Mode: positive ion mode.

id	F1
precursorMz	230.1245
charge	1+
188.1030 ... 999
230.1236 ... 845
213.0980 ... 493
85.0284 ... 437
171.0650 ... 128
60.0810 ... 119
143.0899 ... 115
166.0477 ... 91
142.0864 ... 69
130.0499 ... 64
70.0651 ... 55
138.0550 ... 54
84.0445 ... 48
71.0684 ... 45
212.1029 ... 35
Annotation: Composition C8H16N5O3+; not identified further. Eluted at 176 s.
Assigned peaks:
- 230.1236 C8H16N5O3+ precursor
- 213.0980 C8H13N4O3+ (NH3 lost)
- 188.1030 C7H14N3O3+ (CH2N2 lost)
- 130.0499 C5H8NO3+
- 85.0284 C4H5O2+
- 84.0445 C4H6NO+
- 70.0651 C4H8N+
- 60.0810 C3H10N+

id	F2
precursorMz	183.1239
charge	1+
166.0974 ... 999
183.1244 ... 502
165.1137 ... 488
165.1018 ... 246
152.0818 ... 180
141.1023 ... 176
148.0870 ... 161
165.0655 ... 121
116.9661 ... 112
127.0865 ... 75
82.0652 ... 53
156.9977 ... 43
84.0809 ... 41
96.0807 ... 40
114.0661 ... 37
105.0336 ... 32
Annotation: Composition C8H15N4O+; not identified further. Eluted at 177 s.
Assigned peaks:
- 183.1244 C8H15N4O+ precursor
- 166.0974 C8H12N3O+ (NH3 lost)
- 165.1137 C8H13N4+ (H2O lost)
- 152.0818 C7H10N3O+ (CH5N lost)
- 148.0870 C8H10N3+ (H2O + NH3 lost)
- 141.1023 C7H13N2O+ (CH2N2 lost)
- 127.0865 C6H11N2O+ (C2H4N2 lost)
- 84.0809 C5H10N+ (C3H5N3O lost)
- 82.0652 C5H8N+

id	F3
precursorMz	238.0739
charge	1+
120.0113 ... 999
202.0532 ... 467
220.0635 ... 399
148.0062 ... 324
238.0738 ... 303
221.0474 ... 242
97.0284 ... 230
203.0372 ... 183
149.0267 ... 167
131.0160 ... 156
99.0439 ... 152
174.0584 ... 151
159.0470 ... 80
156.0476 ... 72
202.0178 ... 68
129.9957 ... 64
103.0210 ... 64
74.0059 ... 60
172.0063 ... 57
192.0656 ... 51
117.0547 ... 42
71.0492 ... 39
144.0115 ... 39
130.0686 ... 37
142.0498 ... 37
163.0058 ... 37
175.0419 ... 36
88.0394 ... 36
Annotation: C8H16NO5S+; most likely C8H15NO5S as [M+H]+. No structure assigned. Likely class: Carboxylic acids and derivatives. Eluted at 173 s.
Assigned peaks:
- 238.0738 C8H16NO5S+ precursor
- 221.0474 C8H13O5S+ (NH3 lost)
- 220.0635 C8H14NO4S+ (H2O lost)
- 203.0372 C8H11O4S+ (H2O + NH3 lost)
- 202.0532 C8H12NO3S+ (2 H2O lost)
- 174.0584 C7H12NO2S+ (CH2O2 + H2O lost)
- 172.0063 C6H6NO3S+ (C2H10O2 lost)
- 159.0470 C7H11O2S+ (CH5NO3 lost)
- 156.0476 C7H10NOS+ (CH6O4 lost)
- 149.0267 C5H9O3S+ (C3H7NO2 lost)
- 148.0062 C4H6NO3S+ (C4H10O2 lost)
- 131.0160 C5H7O2S+
- 129.9957 C4H4NO2S+
- 120.0113 C3H6NO2S+
- 117.0547 C5H9O3+
- 103.0210 C4H7OS+
- 99.0439 C5H7O2+
- 97.0284 C5H5O2+
- 74.0059 C2H4NS+

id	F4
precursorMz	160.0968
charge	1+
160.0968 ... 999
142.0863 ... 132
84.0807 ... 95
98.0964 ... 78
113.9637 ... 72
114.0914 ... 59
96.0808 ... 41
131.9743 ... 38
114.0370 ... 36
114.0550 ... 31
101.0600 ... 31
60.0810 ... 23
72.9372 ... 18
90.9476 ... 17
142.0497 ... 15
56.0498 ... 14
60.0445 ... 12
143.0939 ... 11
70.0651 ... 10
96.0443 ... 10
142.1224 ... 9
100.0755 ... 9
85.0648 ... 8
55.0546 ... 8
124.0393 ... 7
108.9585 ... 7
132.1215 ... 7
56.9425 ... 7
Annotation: C7H14NO3+; most likely C7H13NO3 as [M+H]+. No structure assigned. Eluted at 175 s.
Assigned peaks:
- 160.0968 C7H14NO3+ precursor
- 142.0863 C7H12NO2+ (H2O lost)
- 114.0914 C6H12NO+ (CH2O2 lost)
- 114.0550 C5H8NO2+ (C2H6O lost)
- 101.0600 C5H9O2+ (C2H5NO lost)
- 100.0755 C5H10NO+ (C2H4O2 lost)
- 98.0964 C6H12N+ (CH2O3 lost)
- 96.0808 C6H10N+ (CH2O2 + H2O lost)
- 96.0443 C5H6NO+ (C2H8O2 lost)
- 85.0648 C5H9O+ (C2H5NO2 lost)
- 84.0807 C5H10N+ (C2H4O3 lost)
- 70.0651 C4H8N+ (C3H6O3 lost)
- 60.0810 C3H10N+
- 60.0445 C2H6NO+
- 56.0498 C3H6N+
- 55.0546 C4H7+

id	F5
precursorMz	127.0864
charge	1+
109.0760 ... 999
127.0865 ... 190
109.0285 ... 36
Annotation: Composition C6H11N2O+; not identified further. May be an in-source fragment. Eluted at 174 s.
Assigned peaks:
- 127.0865 C6H11N2O+ precursor
- 109.0760 C6H9N2+ (H2O lost)

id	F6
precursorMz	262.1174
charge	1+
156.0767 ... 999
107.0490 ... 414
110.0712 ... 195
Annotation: C13H16N3O3+; most likely C13H15N3O3 as [M+H]+. No structure assigned. Likely class: Carboxylic acids and derivatives. Eluted at 175 s.
Assigned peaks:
- 156.0767 C6H10N3O2+
- 110.0712 C5H8N3+
- 107.0490 C7H7O+

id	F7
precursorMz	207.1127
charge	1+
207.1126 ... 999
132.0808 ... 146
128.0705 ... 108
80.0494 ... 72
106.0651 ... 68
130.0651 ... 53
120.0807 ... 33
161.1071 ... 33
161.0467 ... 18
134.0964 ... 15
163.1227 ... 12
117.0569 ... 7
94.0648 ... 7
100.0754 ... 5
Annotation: C11H15N2O2+; most likely C11H14N2O2 as [M+H]+. No structure assigned. Eluted at 165 s.
Assigned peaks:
- 207.1126 C11H15N2O2+ precursor
- 163.1227 C10H15N2+ (CO2 lost)
- 161.1071 C10H13N2+ (CH2O2 lost)
- 161.0467 C9H7NO2+•
- 134.0964 C9H12N+ (C2H3NO2 lost)
- 132.0808 C9H10N+ (C2H5NO2 lost)
- 130.0651 C9H8N+ (C2H7NO2 lost)
- 128.0705 C6H10NO2+ (C5H5N lost)
- 120.0807 C8H10N+ (C3H5NO2 lost)
- 106.0651 C7H8N+
- 94.0648 C6H8N+
- 80.0494 C5H6N+
Structure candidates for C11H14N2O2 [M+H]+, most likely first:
- 2-[(2S)-2-pyridin-3-ylpyrrolidin-1-yl]acetic acid, O=C(O)CN1CCCC1c1cccnc1: 11%
- 1-methyl-5-pyridin-3-ylpyrrolidine-2-carboxylic acid, CN1C(C(=O)O)CCC1c1cccnc1: 4%
- something else: 85%

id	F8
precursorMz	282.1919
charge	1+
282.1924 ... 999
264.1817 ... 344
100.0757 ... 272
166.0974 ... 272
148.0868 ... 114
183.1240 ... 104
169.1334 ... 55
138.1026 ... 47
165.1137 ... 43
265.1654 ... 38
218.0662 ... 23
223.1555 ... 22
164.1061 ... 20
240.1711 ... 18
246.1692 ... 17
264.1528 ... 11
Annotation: Composition C13H24N5O2+; not identified further. Eluted at 173 s.
Assigned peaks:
- 282.1924 C13H24N5O2+ precursor
- 265.1654 C13H21N4O2+ (NH3 lost)
- 264.1817 C13H22N5O+ (H2O lost)
- 240.1711 C12H22N3O2+ (CH2N2 lost)
- 223.1555 C11H19N4O+ (C2H5NO lost)
- 183.1240 C8H15N4O+ (C5H9NO lost)
- 169.1334 C9H17N2O+
- 166.0974 C8H12N3O+
- 165.1137 C8H13N4+
- 164.1061 C10H14NO+
- 148.0868 C8H10N3+
- 138.1026 C7H12N3+
- 100.0757 C5H10NO+

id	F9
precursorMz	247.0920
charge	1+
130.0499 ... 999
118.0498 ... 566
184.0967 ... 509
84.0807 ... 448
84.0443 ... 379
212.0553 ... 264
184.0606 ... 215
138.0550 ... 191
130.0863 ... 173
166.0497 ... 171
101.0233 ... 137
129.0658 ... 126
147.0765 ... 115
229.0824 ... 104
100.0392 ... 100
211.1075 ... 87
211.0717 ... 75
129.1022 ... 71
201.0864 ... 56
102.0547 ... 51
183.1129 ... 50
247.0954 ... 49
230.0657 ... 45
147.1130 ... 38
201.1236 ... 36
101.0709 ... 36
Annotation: C9H15N2O6+; most likely C9H14N2O6 as [M+H]+. No structure assigned. Likely class: Carboxylic acids and derivatives. Eluted at 176 s.
Assigned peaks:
- 230.0657 C9H12NO6+ (NH3 lost)
- 229.0824 C9H13N2O5+ (H2O lost)
- 212.0553 C9H10NO5+ (H2O + NH3 lost)
- 211.0717 C9H11N2O4+ (2 H2O lost)
- 201.0864 C8H13N2O4+ (CH2O2 lost)
- 184.0606 C8H10NO4+ (CH5NO2 lost)
- 166.0497 C8H8NO3+ (CH7NO3 lost)
- 147.0765 C5H11N2O3+
- 138.0550 C7H8NO2+
- 130.0863 C6H12NO2+
- 130.0499 C5H8NO3+
- 129.1022 C6H13N2O+
- 129.0658 C5H9N2O2+
- 118.0498 C4H8NO3+
- 102.0547 C4H8NO2+
- 101.0233 C4H5O3+
- 100.0392 C4H6NO2+
- 84.0807 C5H10N+
- 84.0443 C4H6NO+
Structure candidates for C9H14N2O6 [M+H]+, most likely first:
- succinylglutamine, NC(=O)CCC(NC(=O)CCC(=O)O)C(=O)O: 43%
- 2-[(4-amino-4-oxobutanoyl)amino]pentanedioic acid, NC(=O)CCC(=O)NC(CCC(=O)O)C(=O)O: 8%
- something else: 49%

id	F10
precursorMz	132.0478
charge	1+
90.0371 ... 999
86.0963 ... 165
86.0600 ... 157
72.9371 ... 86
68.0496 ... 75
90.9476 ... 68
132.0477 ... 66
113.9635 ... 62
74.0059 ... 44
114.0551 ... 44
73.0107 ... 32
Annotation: Composition C5H10NOS+; not identified further. Eluted at 172 s.
Assigned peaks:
- 132.0477 C5H10NOS+ precursor
- 90.0371 C3H8NS+ (C2H2O lost)
- 86.0600 C4H8NO+ (CH2S lost)
- 74.0059 C2H4NS+ (C3H6O lost)
- 68.0496 C4H6N+ (CH4OS lost)
Structure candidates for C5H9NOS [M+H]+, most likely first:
- N-(2-methylsulfanylethenyl)acetamide, CSC=CNC(C)=O: 35%
- something else: 65%

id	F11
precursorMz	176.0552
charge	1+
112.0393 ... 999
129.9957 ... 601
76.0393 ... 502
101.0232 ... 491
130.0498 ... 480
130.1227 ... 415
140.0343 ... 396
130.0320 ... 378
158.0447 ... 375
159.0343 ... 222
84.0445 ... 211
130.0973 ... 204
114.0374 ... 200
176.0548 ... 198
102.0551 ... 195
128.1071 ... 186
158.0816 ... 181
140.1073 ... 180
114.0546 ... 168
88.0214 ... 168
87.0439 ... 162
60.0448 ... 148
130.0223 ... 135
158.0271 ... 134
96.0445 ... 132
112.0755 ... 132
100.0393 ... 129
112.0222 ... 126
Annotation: C6H10NO5+; most likely C6H9NO5 as [M+H]+. No structure assigned. Likely class: Carboxylic acids and derivatives. Eluted at 174 s.
Assigned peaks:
- 176.0548 C6H10NO5+ precursor
- 158.0447 C6H8NO4+ (H2O lost)
- 140.0343 C6H6NO3+ (2 H2O lost)
- 130.0498 C5H8NO3+ (CH2O2 lost)
- 114.0546 C5H8NO2+ (CH2O3 lost)
- 112.0393 C5H6NO2+ (CH2O2 + H2O lost)
- 102.0551 C4H8NO2+ (C2H2O3 lost)
- 101.0232 C4H5O3+ (C2H5NO2 lost)
- 100.0393 C4H6NO2+ (C2H4O3 lost)
- 96.0445 C5H6NO+ (CH4O4 lost)
- 87.0439 C4H7O2+ (C2H3NO3 lost)
- 84.0445 C4H6NO+ (C2H4O4 lost)
- 76.0393 C2H6NO2+
- 60.0448 C2H6NO+
Structure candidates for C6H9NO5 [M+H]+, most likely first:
- succinylglycine, O=C(O)CCC(=O)NCC(=O)O: 13%
- something else: 87%

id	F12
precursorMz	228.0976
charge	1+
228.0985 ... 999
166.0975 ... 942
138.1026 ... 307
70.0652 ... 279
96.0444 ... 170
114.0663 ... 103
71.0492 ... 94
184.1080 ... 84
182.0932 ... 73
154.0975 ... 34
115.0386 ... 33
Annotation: C9H14N3O4+; most likely C9H13N3O4 as [M+H]+. No structure assigned. Eluted at 177 s.
Assigned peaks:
- 228.0985 C9H14N3O4+ precursor
- 184.1080 C8H14N3O2+ (CO2 lost)
- 182.0932 C8H12N3O2+ (CH2O2 lost)
- 166.0975 C8H12N3O+ (CH2O3 lost)
- 138.1026 C7H12N3+ (C2H2O4 lost)
- 114.0663 C4H8N3O+
- 96.0444 C5H6NO+
- 71.0492 C4H7O+
- 70.0652 C4H8N+

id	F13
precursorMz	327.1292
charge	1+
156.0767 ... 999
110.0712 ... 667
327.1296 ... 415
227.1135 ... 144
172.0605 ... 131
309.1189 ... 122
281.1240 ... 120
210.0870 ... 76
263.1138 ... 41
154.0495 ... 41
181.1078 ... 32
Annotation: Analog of N-Acetylhistidine (CC(=O)NC(Cc1cnc[nH]1)C(=O)O); mass difference +129.0426, +C5H7NO3. Ion C13H19N4O6+, neutral C13H18N4O6. Treat the relationship as a lead only. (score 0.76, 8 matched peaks). Eluted at 171 s.
Assigned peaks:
- 327.1296 C13H19N4O6+ precursor
- 309.1189 C13H17N4O5+ (H2O lost)
- 281.1240 C12H17N4O4+ (CH2O2 lost)
- 263.1138 C12H15N4O3+ (CH2O2 + H2O lost)
- 210.0870 C9H12N3O3+
- 172.0605 C7H10NO4+
- 156.0767 C6H10N3O2+
- 110.0712 C5H8N3+

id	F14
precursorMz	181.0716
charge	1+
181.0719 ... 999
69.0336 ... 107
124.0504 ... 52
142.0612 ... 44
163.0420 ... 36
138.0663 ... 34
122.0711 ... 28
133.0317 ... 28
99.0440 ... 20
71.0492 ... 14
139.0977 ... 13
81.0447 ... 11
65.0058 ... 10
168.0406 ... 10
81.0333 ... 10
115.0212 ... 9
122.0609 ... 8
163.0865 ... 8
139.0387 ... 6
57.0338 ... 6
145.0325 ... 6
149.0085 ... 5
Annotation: C7H9N4O2+; most likely C7H8N4O2 as [M+H]+. No structure assigned. Eluted at 174 s.
Assigned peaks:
- 181.0719 C7H9N4O2+ precursor
- 142.0612 C5H8N3O2+ (C2HN lost)
- 138.0663 C6H8N3O+ (HNCO lost)
- 124.0504 C5H6N3O+ (C2H3NO lost)
- 122.0711 C6H8N3+ (CHNO2 lost)
- 99.0440 C5H7O2+ (C2H2N4 lost)
- 81.0447 C4H5N2+
- 81.0333 C5H5O+
- 71.0492 C4H7O+
- 69.0336 C4H5O+
- 57.0338 C3H5O+
Structure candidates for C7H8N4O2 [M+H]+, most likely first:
- Theophylline, Cn1c(=O)c2[nH]cnc2n(C)c1=O: 11%
- 1-methyl-8-methylidene-7,9-dihydro-3H-purine-2,6-dione, C=C1Nc2[nH]c(=O)n(C)c(=O)c2N1: 7%
- 1,9-dimethyl-3H-purine-2,6-dione, Cn1c(=O)[nH]c2c(ncn2C)c1=O: 5%
- Paraxanthine, Cn1c(O)nc2ncn(C)c2c1=O: 4%
- something else: 73%

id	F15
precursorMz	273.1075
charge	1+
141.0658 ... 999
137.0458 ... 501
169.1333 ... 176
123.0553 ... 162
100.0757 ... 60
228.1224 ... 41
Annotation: C11H17N2O6+; most likely C11H16N2O6 as [M+H]+. No structure assigned. Eluted at 178 s.
Assigned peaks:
- 141.0658 C6H9N2O2+
- 123.0553 C6H7N2O+
- 100.0757 C5H10NO+

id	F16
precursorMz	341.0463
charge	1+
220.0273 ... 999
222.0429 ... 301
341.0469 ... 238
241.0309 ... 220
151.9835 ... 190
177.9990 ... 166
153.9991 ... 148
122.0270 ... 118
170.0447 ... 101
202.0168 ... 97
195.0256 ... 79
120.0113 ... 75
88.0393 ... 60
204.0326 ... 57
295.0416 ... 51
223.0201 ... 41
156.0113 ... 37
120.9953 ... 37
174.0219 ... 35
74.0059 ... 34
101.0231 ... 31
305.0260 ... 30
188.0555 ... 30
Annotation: C10H17N2O7S2+; most likely C10H16N2O7S2 as [M+H]+. No structure assigned. Likely class: Carboxylic acids and derivatives. Eluted at 170 s.
Assigned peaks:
- 341.0469 C10H17N2O7S2+ precursor
- 295.0416 C9H15N2O5S2+ (CH2O2 lost)
- 241.0309 C6H13N2O4S2+
- 223.0201 C6H11N2O3S2+
- 222.0429 C7H12NO5S+
- 220.0273 C7H10NO5S+
- 204.0326 C7H10NO4S+
- 202.0168 C7H8NO4S+
- 170.0447 C7H8NO4+
- 122.0270 C3H8NO2S+
- 120.0113 C3H6NO2S+
- 88.0393 C3H6NO2+
Structure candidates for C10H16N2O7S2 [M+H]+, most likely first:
- NC(CSSCC(NC(=O)CCC(=O)O)C(=O)O)C(=O)O (in silico): 20%
- something else: 80%

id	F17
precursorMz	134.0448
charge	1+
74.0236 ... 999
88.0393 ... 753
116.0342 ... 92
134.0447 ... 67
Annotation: Composition C4H8NO4+; not identified further. Likely class: Carboxylic acids and derivatives. Eluted at 179 s.
Assigned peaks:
- 134.0447 C4H8NO4+ precursor
- 116.0342 C4H6NO3+ (H2O lost)
- 88.0393 C3H6NO2+ (CH2O2 lost)
- 74.0236 C2H4NO2+ (C2H4O2 lost)

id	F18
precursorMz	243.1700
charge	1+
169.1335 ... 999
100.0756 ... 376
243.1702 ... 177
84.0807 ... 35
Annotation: Tentative composition C12H23N2O3+. Eluted at 166 s.
Assigned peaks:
- 243.1702 C12H23N2O3+ precursor
- 169.1335 C9H17N2O+ (C3H6O2 lost)
- 100.0756 C5H10NO+

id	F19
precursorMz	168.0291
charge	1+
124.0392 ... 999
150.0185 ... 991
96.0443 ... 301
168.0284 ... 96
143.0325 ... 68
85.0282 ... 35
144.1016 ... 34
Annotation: Neutral formula C7H5NO4 ([M+H]+); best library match quinolinic acid, SMILES O=C(O)c1cccnc1C(=O)O. Belongs to Organoheterocyclic compounds > Pyridines and derivatives. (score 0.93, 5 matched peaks). Eluted at 164 s.
Assigned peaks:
- 168.0284 C7H6NO4+ precursor
- 150.0185 C7H4NO3+ (H2O lost)
- 124.0392 C6H6NO2+ (CO2 lost)
- 96.0443 C5H6NO+ (C2O3 lost)

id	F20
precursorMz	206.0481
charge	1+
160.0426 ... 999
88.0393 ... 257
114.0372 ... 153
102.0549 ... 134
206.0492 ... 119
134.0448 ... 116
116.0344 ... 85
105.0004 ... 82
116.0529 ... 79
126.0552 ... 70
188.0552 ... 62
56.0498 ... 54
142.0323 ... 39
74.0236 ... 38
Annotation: C7H12NO4S+; most likely C7H11NO4S as [M+H]+. No structure assigned. Likely class: Carboxylic acids and derivatives. Eluted at 167 s.
Assigned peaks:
- 206.0492 C7H12NO4S+ precursor
- 160.0426 C6H10NO2S+ (CH2O2 lost)
- 134.0448 C4H8NO4+ (C3H4S lost)
- 126.0552 C6H8NO2+ (CH4O2S lost)
- 116.0529 C5H10NS+ (C2H2O4 lost)
- 116.0344 C4H6NO3+ (C3H6OS lost)
- 114.0372 C5H8NS+ (C2H4O4 lost)
- 105.0004 C3H5O2S+
- 102.0549 C4H8NO2+
- 88.0393 C3H6NO2+
- 56.0498 C3H6N+

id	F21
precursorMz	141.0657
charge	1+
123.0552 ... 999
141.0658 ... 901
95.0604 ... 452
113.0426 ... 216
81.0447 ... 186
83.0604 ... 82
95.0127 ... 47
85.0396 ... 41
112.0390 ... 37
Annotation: Composition C6H9N2O2+; not identified further. Likely class: Azoles. Eluted at 180 s.
Assigned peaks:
- 141.0658 C6H9N2O2+ precursor
- 123.0552 C6H7N2O+ (H2O lost)
- 95.0604 C5H7N2+ (CH2O2 lost)
- 95.0127 C5H3O2+ (CH6N2 lost)
- 85.0396 C3H5N2O+ (C3H4O lost)
- 83.0604 C4H7N2+ (C2H2O2 lost)
- 81.0447 C4H5N2+ (C2H4O2 lost)

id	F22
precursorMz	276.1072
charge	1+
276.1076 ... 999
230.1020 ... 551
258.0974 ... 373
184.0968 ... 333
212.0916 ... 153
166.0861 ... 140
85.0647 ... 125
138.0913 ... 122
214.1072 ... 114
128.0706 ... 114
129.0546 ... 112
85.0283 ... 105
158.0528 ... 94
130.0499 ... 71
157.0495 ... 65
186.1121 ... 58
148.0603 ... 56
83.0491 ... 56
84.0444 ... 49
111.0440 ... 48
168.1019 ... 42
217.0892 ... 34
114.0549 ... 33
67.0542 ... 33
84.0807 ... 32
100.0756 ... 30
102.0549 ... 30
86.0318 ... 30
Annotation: Composition C11H18NO7+; not identified further. Likely class: Carboxylic acids and derivatives. Eluted at 167 s.
Assigned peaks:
- 276.1076 C11H18NO7+ precursor
- 258.0974 C11H16NO6+ (H2O lost)
- 230.1020 C10H16NO5+ (CH2O2 lost)
- 214.1072 C10H16NO4+ (CH2O3 lost)
- 212.0916 C10H14NO4+ (CH2O2 + H2O lost)
- 186.1121 C9H16NO3+ (C2H2O4 lost)
- 184.0968 C9H14NO3+ (C2H4O4 lost)
- 168.1019 C9H14NO2+
- 166.0861 C9H12NO2+
- 157.0495 C7H9O4+
- 148.0603 C5H10NO4+
- 138.0913 C8H12NO+
- 130.0499 C5H8NO3+
- 129.0546 C6H9O3+
- 128.0706 C6H10NO2+
- 114.0549 C5H8NO2+
- 111.0440 C6H7O2+
- 102.0549 C4H8NO2+
- 100.0756 C5H10NO+
- 85.0647 C5H9O+
- 85.0283 C4H5O2+
- 84.0807 C5H10N+
- 84.0444 C4H6NO+
- 83.0491 C5H7O+
- 67.0542 C5H7+

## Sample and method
Species: Homo sapiens
This injection: treatment: smokers; method: LC-MS/MS positive, data-dependent MS2 setting IE1; material: urine
Dataset: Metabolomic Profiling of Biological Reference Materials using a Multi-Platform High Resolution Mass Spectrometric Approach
Keywords: Metabolomics, Biofluid
